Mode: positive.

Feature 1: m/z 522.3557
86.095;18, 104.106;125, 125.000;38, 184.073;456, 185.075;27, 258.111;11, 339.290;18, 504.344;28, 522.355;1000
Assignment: LPC 18:1, C26H52NO7P, [M+H]+; lysophosphatidylcholine by its class-specific fragments. It comes off at 282 s.

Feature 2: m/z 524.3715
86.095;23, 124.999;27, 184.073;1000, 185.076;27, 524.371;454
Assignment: Ion formula C26H55NO7P+; adduct and structure open. Class: Glycerophospholipids. (p = 1.00). It comes off at 317 s.

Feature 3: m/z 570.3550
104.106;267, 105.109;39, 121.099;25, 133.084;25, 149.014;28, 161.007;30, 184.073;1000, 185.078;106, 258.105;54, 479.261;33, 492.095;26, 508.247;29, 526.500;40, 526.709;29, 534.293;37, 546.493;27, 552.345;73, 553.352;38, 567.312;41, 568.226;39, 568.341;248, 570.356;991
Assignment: [M+H]+ of LPC 22:5, C30H52NO7P (rule-based lipid annotation). Double-bond position and branching are not determined. It comes off at 265 s.

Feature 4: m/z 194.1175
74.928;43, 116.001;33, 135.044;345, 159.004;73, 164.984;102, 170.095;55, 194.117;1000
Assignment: Ion formula C11H16NO2+; adduct and structure open. (p = 0.96). It comes off at 356 s.

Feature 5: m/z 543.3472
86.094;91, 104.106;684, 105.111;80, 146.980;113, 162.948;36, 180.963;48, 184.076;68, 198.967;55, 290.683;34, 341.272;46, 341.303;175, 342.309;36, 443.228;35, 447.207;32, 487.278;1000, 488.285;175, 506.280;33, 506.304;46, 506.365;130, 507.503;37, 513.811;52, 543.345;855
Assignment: No annotation. It comes off at 328 s.

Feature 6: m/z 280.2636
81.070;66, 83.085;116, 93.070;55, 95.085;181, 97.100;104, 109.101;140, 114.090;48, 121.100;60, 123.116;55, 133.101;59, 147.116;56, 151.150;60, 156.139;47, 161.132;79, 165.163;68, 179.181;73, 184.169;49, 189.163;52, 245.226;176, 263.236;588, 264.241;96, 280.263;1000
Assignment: Ion formula C18H34NO+; adduct and structure open. (p = 1.00). It comes off at 370 s.

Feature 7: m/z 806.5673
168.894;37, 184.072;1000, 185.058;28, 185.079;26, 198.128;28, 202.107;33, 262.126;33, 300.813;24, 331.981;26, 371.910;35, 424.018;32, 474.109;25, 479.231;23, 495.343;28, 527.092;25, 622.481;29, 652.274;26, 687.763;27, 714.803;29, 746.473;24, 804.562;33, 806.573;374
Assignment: phosphatidylcholine; PC 38:6; C46H80NO8P; [M+H]+. It comes off at 422 s.

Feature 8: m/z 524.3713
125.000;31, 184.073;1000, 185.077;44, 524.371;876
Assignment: Ion formula C26H55NO7P+; adduct and structure open. Class: Glycerophospholipids. (p = 1.00). It comes off at 314 s.

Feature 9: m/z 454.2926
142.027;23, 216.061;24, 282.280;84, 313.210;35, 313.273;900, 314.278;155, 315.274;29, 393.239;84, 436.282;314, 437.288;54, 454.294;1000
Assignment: LPE 16:0, C21H44NO7P, [M+H]+; lysophosphatidylethanolamine by its class-specific fragments. It comes off at 264 s.

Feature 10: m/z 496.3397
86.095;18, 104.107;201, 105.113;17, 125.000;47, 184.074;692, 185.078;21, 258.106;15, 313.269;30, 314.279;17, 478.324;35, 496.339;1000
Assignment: lysophosphatidylcholine; LPC 16:0; C24H50NO7P; [M+H]+. It comes off at 282 s.

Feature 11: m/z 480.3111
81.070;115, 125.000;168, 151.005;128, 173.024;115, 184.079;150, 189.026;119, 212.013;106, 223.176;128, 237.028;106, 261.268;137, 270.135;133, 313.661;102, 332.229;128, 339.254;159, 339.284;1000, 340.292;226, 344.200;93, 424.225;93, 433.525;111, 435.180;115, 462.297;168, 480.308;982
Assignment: Not annotated. It comes off at 279 s.

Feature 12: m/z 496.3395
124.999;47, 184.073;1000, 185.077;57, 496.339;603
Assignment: Ion formula C24H51NO7P+; adduct and structure open. Class: Glycerophospholipids. (p = 0.99). It comes off at 258 s.

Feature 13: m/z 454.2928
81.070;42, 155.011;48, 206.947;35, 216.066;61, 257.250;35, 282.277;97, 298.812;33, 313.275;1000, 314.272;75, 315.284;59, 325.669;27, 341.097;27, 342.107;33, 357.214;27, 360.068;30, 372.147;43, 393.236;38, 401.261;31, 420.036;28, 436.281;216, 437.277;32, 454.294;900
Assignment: Level 3: LPE 16:0 | C21H44NO7P | [M+H]+. It comes off at 262 s.

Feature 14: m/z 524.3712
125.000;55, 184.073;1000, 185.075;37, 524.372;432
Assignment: Ion formula C26H55NO7P+; adduct and structure open. Class: Glycerophospholipids. (p = 1.00). It comes off at 313 s.

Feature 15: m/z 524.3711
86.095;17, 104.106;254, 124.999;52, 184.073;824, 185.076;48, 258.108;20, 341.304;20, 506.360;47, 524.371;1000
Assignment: LPC 18:0, C26H54NO7P, [M+H]+; lysophosphatidylcholine by its class-specific fragments. The spectrum gives chain length, not branching or attachment site. It comes off at 337 s.

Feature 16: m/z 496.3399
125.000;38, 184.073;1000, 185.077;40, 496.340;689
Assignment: Ion formula C24H51NO7P+; adduct and structure open. Class: Glycerophospholipids. (p = 0.99). It comes off at 257 s.

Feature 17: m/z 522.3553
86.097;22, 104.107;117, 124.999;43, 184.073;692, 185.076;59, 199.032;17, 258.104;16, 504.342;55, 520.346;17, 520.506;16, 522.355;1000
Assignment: lysophosphatidylcholine; LPC 18:1; C26H52NO7P; [M+H]+. The chain is known only by its carbons and double bonds. It comes off at 286 s.

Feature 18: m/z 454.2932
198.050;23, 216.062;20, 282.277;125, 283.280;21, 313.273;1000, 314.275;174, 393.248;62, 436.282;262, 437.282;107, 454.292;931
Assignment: Fragments are those of a lysophosphatidylethanolamine. Mass fits LPE 16:0, C21H44NO7P, as [M+H]+. The spectrum gives chain length, not branching or attachment site. It comes off at 263 s.

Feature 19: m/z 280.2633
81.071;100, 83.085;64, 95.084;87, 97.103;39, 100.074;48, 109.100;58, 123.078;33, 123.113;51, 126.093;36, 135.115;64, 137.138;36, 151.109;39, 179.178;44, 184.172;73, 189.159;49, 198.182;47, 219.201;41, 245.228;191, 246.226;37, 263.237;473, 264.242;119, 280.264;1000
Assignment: Ion formula C18H34NO+; adduct and structure open. (p = 0.98). It comes off at 357 s.

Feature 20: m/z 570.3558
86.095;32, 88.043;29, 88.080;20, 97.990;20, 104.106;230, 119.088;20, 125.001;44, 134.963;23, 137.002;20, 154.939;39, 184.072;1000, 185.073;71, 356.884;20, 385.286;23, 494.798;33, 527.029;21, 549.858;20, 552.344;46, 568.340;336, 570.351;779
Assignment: Lipid: LPC 22:5 (C30H52NO7P, [M+H]+). It comes off at 264 s.

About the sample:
Species: Mus musculus
MS platform: maXis
This injection: health: autism spectrum disorder model
Data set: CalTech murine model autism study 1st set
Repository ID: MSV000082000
